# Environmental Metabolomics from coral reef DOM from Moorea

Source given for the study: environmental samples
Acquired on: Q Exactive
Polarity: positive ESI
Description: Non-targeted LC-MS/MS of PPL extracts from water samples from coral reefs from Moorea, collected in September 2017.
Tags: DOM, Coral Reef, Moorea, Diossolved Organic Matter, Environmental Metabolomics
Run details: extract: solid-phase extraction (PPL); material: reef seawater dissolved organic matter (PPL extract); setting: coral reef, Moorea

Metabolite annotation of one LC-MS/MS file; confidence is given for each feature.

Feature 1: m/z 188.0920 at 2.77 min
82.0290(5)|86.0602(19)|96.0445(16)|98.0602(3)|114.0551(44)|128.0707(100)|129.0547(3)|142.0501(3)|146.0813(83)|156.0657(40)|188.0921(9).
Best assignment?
Ion formula C8H14NO4+; adduct and structure open.
Annotated peaks: 82.0290: C4H4NO+; 86.0602: C4H8NO+; 96.0445: C5H6NO+; 114.0551: C5H8NO2+; 128.0707: C6H10NO2+; 146.0813: C6H12NO3+; 156.0657: C7H10NO3+; 188.0921: C8H14NO4+ (precursor)

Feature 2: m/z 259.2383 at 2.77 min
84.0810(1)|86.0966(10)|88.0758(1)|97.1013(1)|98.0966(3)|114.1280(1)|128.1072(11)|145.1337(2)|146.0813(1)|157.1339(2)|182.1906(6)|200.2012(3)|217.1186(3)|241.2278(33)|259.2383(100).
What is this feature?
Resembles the [M+H]+ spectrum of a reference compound (CC(=O)NCCCCCNC(C)CO, m/z 203.1754); the precursor differs by +C4H8. (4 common, 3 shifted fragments) Formula C14H30N2O2, [M+H]+. The formula is firmer than the structure.
Annotated peaks: 84.0810: C5H10N+; 86.0966: C5H12N+; 128.1072: C7H14NO+; 145.1337: C7H17N2O+; 182.1906: C12H24N+; 200.2012: C12H26NO+; 241.2278: C14H29N2O+; 259.2383: C14H31N2O2+ (precursor)

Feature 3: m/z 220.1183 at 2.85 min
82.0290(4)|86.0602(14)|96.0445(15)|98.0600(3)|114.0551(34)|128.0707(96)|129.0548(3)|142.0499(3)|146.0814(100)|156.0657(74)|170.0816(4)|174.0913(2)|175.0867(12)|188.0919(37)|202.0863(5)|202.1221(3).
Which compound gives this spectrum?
C9H18NO5+; most likely C9H17NO5 as [M+H]+. No structure assigned. Likely class: Carboxylic acids and derivatives.
Annotated peaks: 86.0602: C4H8NO+; 96.0445: C5H6NO+; 114.0551: C5H8NO2+; 128.0707: C6H10NO2+; 146.0814: C6H12NO3+; 156.0657: C7H10NO3+; 170.0816: C8H12NO3+; 188.0919: C8H14NO4+

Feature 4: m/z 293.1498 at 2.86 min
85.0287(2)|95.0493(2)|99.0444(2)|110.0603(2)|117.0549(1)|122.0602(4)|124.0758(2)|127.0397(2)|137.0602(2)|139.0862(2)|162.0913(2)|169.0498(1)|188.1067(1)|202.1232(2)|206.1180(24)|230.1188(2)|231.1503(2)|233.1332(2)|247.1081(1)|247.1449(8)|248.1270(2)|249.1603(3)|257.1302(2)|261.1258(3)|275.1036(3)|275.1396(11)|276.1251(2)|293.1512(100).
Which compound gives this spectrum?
Ion formula C15H21N2O4+; adduct and structure open.
Possible structures for C15H20N2O4 [M+H]+ (probability): Epiderstatin, CC1CC(C)C(O)=NC1=CC(=O)CC1CC(=O)N=C(O)C1 (6%); Bripiodionen, CC(C)C1OC(=C2C(=O)C(CC(N)=O)N=C2O)C=CC1C (5%); none of these (89%)
Annotated peaks: 85.0287: C4H5O2+; 95.0493: C6H7O+; 99.0444: C5H7O2+; 110.0603: C6H8NO+; 117.0549: C5H9O3+; 122.0602: C7H8NO+; 124.0758: C7H10NO+; 127.0397: C6H7O3+; 137.0602: C8H9O2+; 139.0862: C7H11N2O+; 162.0913: C10H12NO+; 169.0498: C8H9O4+; 188.1067: C12H14NO+; 202.1232: C13H16NO+; 206.1180: C12H16NO2+; 230.1188: C14H16NO2+; 231.1503: C14H19N2O+; 247.1081: C13H15N2O3+; 247.1449: C14H19N2O2+; 249.1603: C14H21N2O2+; 275.1396: C15H19N2O3+; 293.1512: C15H21N2O4+ (precursor)

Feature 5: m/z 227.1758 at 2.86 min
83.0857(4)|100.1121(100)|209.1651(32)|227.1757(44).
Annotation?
Ion formula C12H23N2O2+; adduct and structure open.
Annotated peaks: 83.0857: C6H11+; 100.1121: C6H14N+; 209.1651: C12H21N2O+; 227.1757: C12H23N2O2+ (precursor)

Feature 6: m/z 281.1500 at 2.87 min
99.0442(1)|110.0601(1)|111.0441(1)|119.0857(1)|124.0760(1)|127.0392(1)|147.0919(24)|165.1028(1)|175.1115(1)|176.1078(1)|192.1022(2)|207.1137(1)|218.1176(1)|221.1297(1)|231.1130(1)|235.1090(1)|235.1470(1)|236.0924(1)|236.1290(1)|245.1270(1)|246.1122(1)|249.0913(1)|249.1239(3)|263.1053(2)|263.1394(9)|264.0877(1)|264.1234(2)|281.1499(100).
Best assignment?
Ion formula C14H21N2O4+; adduct and structure open.
Annotated peaks: 147.0919: C9H11N2+; 165.1028: C9H13N2O+; 192.1022: C11H14NO2+; 218.1176: C13H16NO2+; 221.1297: C12H17N2O2+; 249.1239: C13H17N2O3+; 263.1394: C14H19N2O3+; 264.1234: C14H18NO4+; 281.1499: C14H21N2O4+ (precursor)

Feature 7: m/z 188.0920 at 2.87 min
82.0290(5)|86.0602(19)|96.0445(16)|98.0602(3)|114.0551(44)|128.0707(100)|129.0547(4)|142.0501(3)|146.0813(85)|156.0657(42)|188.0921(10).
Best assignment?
Ion formula C8H14NO4+; adduct and structure open.
Annotated peaks: 82.0290: C4H4NO+; 86.0602: C4H8NO+; 96.0445: C5H6NO+; 114.0551: C5H8NO2+; 128.0707: C6H10NO2+; 146.0813: C6H12NO3+; 156.0657: C7H10NO3+; 188.0921: C8H14NO4+ (precursor)

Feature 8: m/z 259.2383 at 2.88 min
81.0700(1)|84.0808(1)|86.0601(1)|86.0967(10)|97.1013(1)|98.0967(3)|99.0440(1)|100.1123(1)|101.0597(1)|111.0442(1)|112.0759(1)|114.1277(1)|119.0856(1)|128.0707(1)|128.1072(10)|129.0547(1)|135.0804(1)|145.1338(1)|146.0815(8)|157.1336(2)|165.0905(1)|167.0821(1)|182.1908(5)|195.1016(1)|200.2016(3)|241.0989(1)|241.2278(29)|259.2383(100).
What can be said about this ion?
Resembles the [M+H]+ spectrum of a known compound (CC(=O)NCCCCCNC(C)CO, m/z 203.1754); the precursor differs by +C4H8. 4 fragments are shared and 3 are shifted. So [M+H]+ of C14H30N2O2. The formula is firmer than the structure.
Annotated peaks: 84.0808: C5H10N+; 86.0967: C5H12N+; 128.1072: C7H14NO+; 145.1338: C7H17N2O+; 182.1908: C12H24N+; 200.2016: C12H26NO+; 241.2278: C14H29N2O+; 259.2383: C14H31N2O2+ (precursor)

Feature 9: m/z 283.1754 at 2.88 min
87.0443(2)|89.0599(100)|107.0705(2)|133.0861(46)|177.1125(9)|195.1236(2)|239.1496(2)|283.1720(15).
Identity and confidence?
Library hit: Hexaethylene glycol; C12H26O7; [M+H]+; OCCOCCOCCOCCOCCOCCO. A positional isomer or stereoisomer could give the same spectrum. Compound class: Organic oxygen compounds > Organooxygen compounds.
Annotated peaks: 87.0443: C4H7O2+; 89.0599: C4H9O2+ (*CCOCCO); 133.0861: C6H13O3+ (*CCOCCOCCO); 177.1125: C8H17O4+ (*CCOCCOCCOCCO); 195.1236: C8H19O5+ (*OCCOCCOCCOCCO); 239.1496: C10H23O6+

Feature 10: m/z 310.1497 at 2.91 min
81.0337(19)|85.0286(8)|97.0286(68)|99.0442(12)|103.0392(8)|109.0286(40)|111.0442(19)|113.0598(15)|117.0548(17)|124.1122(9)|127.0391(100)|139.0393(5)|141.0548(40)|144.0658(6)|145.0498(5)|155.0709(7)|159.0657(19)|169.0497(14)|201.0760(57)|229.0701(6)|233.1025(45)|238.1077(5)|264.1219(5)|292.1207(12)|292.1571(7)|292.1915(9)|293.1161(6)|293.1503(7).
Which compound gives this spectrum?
C12H24NO8+; most likely C12H20O8 as [M+NH4]+. No structure assigned.
Annotated peaks: 81.0337: C5H5O+; 85.0286: C4H5O2+; 97.0286: C5H5O2+; 99.0442: C5H7O2+; 103.0392: C4H7O3+; 109.0286: C6H5O2+; 111.0442: C6H7O2+; 113.0598: C6H9O2+; 117.0548: C5H9O3+; 127.0391: C6H7O3+; 139.0393: C7H7O3+; 141.0548: C7H9O3+; 145.0498: C6H9O4+; 155.0709: C8H11O3+; 159.0657: C7H11O4+; 169.0497: C8H9O4+; 201.0760: C9H13O5+; 229.0701: C10H13O6+; 233.1025: C10H17O6+; 238.1077: C12H16NO4+

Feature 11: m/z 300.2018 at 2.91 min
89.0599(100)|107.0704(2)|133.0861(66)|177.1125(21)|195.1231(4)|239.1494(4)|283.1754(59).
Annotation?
[M+NH4]+ of C12H26O7: Hexaethylene glycol, OCCOCCOCCOCCOCCOCCO. Likely class: Organooxygen compounds.
Possible structures for C12H26O7 [M+NH4]+ (probability): Hexaethylene glycol, OCCOCCOCCOCCOCCOCCO (95%); none of these (5%)
Annotated peaks: 89.0599: C4H9O2+ (*CCOCCO); 133.0861: C6H13O3+ (*CCOCCOCCO); 195.1231: C8H19O5+ (*OCCOCCOCCOCCO); 239.1494: C10H23O6+ (*OCCOCCOCCOCCOCCO); 283.1754: C12H27O7+

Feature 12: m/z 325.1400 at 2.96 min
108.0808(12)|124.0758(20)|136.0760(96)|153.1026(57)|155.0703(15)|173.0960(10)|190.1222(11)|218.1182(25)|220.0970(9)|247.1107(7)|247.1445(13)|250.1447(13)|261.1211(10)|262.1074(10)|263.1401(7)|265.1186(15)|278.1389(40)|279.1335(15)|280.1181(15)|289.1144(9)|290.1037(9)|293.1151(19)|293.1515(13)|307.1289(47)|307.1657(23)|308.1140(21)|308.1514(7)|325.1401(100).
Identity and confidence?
Ion formula C15H21N2O6+; adduct and structure open.
Annotated peaks: 108.0808: C7H10N+; 124.0758: C7H10NO+; 136.0760: C8H10NO+; 153.1026: C8H13N2O+; 155.0703: C8H11O3+; 173.0960: C12H13O+; 190.1222: C12H16NO+; 218.1182: C13H16NO2+; 220.0970: C12H14NO3+; 247.1445: C14H19N2O2+; 250.1447: C14H20NO3+; 262.1074: C14H16NO4+; 263.1401: C14H19N2O3+; 265.1186: C13H17N2O4+; 279.1335: C14H19N2O4+; 280.1181: C14H18NO5+; 290.1037: C15H16NO5+; 307.1289: C15H19N2O5+; 308.1140: C15H18NO6+; 325.1401: C15H21N2O6+ (precursor)

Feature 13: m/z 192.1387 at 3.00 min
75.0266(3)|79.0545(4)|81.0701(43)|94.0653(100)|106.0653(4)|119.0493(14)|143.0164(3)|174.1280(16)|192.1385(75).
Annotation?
C12H18NO+; most likely C12H17NO as [M+H]+. No structure assigned.
Annotated peaks: 81.0701: C6H9+; 94.0653: C6H8N+; 106.0653: C7H8N+; 119.0493: C8H7O+; 174.1280: C12H16N+; 192.1385: C12H18NO+ (precursor)

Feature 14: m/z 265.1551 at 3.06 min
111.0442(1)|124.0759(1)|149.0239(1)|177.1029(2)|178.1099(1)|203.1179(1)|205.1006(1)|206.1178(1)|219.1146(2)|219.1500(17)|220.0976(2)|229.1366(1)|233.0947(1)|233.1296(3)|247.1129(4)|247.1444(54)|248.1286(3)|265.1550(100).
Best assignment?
Ion formula C14H21N2O3+; adduct and structure open.
Annotated peaks: 219.1500: C13H19N2O+; 233.1296: C13H17N2O2+; 247.1444: C14H19N2O2+; 248.1286: C14H18NO3+; 265.1550: C14H21N2O3+ (precursor)

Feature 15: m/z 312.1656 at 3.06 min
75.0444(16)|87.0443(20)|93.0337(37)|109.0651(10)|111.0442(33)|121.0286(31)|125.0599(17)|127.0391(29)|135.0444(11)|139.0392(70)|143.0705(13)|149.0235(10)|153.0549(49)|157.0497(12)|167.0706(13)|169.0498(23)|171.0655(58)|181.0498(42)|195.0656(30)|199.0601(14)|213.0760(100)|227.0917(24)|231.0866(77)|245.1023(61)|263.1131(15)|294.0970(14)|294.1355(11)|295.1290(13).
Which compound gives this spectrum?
C12H26NO8+; most likely C12H22O8 as [M+NH4]+. No structure assigned.
Annotated peaks: 75.0444: C3H7O2+; 87.0443: C4H7O2+; 93.0337: C6H5O+; 109.0651: C7H9O+; 111.0442: C6H7O2+; 121.0286: C7H5O2+; 125.0599: C7H9O2+; 127.0391: C6H7O3+; 135.0444: C8H7O2+; 139.0392: C7H7O3+; 143.0705: C7H11O3+; 149.0235: C8H5O3+; 153.0549: C8H9O3+; 157.0497: C7H9O4+; 167.0706: C9H11O3+; 169.0498: C8H9O4+; 171.0655: C8H11O4+; 181.0498: C9H9O4+; 195.0656: C10H11O4+; 199.0601: C9H11O5+; 213.0760: C10H13O5+; 227.0917: C11H15O5+; 231.0866: C10H15O6+; 245.1023: C11H17O6+; 263.1131: C11H19O7+

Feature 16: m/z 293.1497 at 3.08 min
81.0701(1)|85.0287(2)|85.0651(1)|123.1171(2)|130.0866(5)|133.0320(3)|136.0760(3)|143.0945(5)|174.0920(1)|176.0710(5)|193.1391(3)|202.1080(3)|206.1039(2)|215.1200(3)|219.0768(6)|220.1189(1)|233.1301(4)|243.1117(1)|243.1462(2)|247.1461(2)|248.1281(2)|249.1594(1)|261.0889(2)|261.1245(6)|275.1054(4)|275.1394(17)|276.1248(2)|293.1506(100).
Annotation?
Ion formula C15H21N2O4+; adduct and structure open. Possibly formed in the source.
Annotated peaks: 81.0701: C6H9+; 85.0287: C4H5O2+; 85.0651: C5H9O+; 123.1171: C9H15+; 130.0866: C6H12NO2+; 136.0760: C8H10NO+; 174.0920: C11H12NO+; 176.0710: C10H10NO2+; 202.1080: C9H16NO4+; 219.0768: C11H11N2O3+; 248.1281: C14H18NO3+; 249.1594: C14H21N2O2+; 261.1245: C14H17N2O3+; 275.1394: C15H19N2O3+; 293.1506: C15H21N2O4+ (precursor)

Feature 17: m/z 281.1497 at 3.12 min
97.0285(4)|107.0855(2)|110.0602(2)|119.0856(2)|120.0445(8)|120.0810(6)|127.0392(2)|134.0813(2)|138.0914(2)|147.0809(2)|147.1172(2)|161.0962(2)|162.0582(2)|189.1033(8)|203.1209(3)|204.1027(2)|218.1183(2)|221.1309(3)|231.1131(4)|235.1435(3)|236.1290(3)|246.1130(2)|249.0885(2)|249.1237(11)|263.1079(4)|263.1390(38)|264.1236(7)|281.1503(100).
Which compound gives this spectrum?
Ion formula C14H21N2O4+; adduct and structure open.
Annotated peaks: 97.0285: C5H5O2+; 107.0855: C8H11+; 110.0602: C6H8NO+; 119.0856: C9H11+; 120.0445: C7H6NO+; 120.0810: C8H10N+; 127.0392: C6H7O3+; 134.0813: C5H12NO3+; 138.0914: C8H12NO+; 147.0809: C10H11O+; 147.1172: C11H15+; 161.0962: C11H13O+; 189.1033: C11H13N2O+; 204.1027: C12H14NO2+; 218.1183: C13H16NO2+; 231.1131: C13H15N2O2+; 235.1435: C13H19N2O2+; 236.1290: C13H18NO3+; 246.1130: C14H16NO3+; 249.1237: C13H17N2O3+; 263.1390: C14H19N2O3+; 264.1236: C14H18NO4+; 281.1503: C14H21N2O4+ (precursor)

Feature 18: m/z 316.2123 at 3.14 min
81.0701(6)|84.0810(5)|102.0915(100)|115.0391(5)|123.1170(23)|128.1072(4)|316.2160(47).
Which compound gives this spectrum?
C16H30NO5+; most likely C16H29NO5 as [M+H]+. No structure assigned. Likely class: Fatty Acyls.
Possible structures for C16H29NO5 [M+H]+ (probability): COC(=O)CCC(=O)OCCN1C(C)(C)CC(O)CC1(C)C (11%); CC1(C)CC(OC(=O)CCCC(=O)O)CC(C)(C)N1CCO (in silico) (3%); COC(=O)CCC(=O)OC1CC(C)(C)N(CCO)C(C)(C)C1 (in silico) (3%); none of these (83%)
Annotated peaks: 81.0701: C6H9+; 84.0810: C5H10N+; 102.0915: C5H12NO+; 115.0391: C5H7O3+; 123.1170: C9H15+; 128.1072: C7H14NO+; 316.2160: C16H30NO5+ (precursor)

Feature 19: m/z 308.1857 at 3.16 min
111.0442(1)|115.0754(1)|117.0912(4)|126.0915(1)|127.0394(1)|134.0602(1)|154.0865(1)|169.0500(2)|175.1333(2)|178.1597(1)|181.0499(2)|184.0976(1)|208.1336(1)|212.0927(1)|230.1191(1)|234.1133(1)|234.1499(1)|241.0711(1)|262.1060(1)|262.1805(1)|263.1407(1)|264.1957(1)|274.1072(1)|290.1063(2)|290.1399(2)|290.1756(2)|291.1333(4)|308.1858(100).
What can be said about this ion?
Ion formula C17H26NO4+; adduct and structure open.
Annotated peaks: 111.0442: C6H7O2+; 115.0754: C6H11O2+; 117.0912: C6H13O2+; 126.0915: C7H12NO+; 127.0394: C6H7O3+; 134.0602: C8H8NO+; 154.0865: C8H12NO2+; 169.0500: C8H9O4+; 175.1333: C9H19O3+; 178.1597: C12H20N+; 181.0499: C9H9O4+; 184.0976: C9H14NO3+; 208.1336: C12H18NO2+; 212.0927: C10H14NO4+; 234.1133: C13H16NO3+; 234.1499: C14H20NO2+; 262.1805: C16H24NO2+; 264.1957: C16H26NO2+; 290.1756: C17H24NO3+; 308.1858: C17H26NO4+ (precursor)

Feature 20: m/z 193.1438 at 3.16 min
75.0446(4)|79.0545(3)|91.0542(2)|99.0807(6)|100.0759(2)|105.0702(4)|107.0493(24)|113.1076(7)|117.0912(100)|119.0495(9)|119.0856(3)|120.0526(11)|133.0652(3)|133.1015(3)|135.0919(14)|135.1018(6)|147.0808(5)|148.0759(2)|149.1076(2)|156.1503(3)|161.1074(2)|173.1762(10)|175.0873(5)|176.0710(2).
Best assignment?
C9H21O4+; most likely C9H20O4 as [M+H]+. No structure assigned.
Annotated peaks: 99.0807: C6H11O+; 117.0912: C6H13O2+; 135.1018: C6H15O3+

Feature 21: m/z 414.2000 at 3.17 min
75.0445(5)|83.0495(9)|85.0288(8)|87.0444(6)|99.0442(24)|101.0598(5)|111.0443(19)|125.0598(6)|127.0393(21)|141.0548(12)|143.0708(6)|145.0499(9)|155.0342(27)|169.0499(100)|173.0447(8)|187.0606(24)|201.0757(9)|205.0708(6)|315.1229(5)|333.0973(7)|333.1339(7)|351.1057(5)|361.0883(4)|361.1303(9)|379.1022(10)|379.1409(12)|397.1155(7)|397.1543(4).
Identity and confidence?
C16H32NO11+; most likely C16H28O11 as [M+NH4]+. No structure assigned. Likely class: Organooxygen compounds.
Annotated peaks: 75.0445: C3H7O2+; 83.0495: C5H7O+; 85.0288: C4H5O2+; 87.0444: C4H7O2+; 99.0442: C5H7O2+; 101.0598: C5H9O2+; 111.0443: C6H7O2+; 125.0598: C7H9O2+; 127.0393: C6H7O3+; 141.0548: C7H9O3+; 143.0708: C7H11O3+; 145.0499: C6H9O4+; 155.0342: C7H7O4+; 169.0499: C8H9O4+; 173.0447: C7H9O5+; 187.0606: C8H11O5+; 201.0757: C9H13O5+; 205.0708: C8H13O6+

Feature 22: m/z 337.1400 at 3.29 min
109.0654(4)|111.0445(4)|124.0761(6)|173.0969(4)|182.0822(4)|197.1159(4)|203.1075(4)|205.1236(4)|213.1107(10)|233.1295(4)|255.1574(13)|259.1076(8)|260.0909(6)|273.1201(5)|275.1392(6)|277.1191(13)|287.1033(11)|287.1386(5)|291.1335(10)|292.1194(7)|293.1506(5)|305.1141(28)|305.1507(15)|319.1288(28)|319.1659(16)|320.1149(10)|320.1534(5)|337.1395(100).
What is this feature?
Ion formula C16H21N2O6+; adduct and structure open.
Annotated peaks: 109.0654: C7H9O+; 111.0445: C6H7O2+; 124.0761: C7H10NO+; 173.0969: C12H13O+; 182.0822: C9H12NO3+; 203.1075: C13H15O2+; 205.1236: C13H17O2+; 233.1295: C13H17N2O2+; 259.1076: C14H15N2O3+; 273.1201: C12H19NO6+•; 275.1392: C15H19N2O3+; 277.1191: C14H17N2O4+; 287.1033: C15H15N2O4+; 291.1335: C15H19N2O4+; 292.1194: C15H18NO5+; 293.1506: C15H21N2O4+; 305.1141: C15H17N2O5+; 319.1288: C16H19N2O5+; 337.1395: C16H21N2O6+ (precursor)
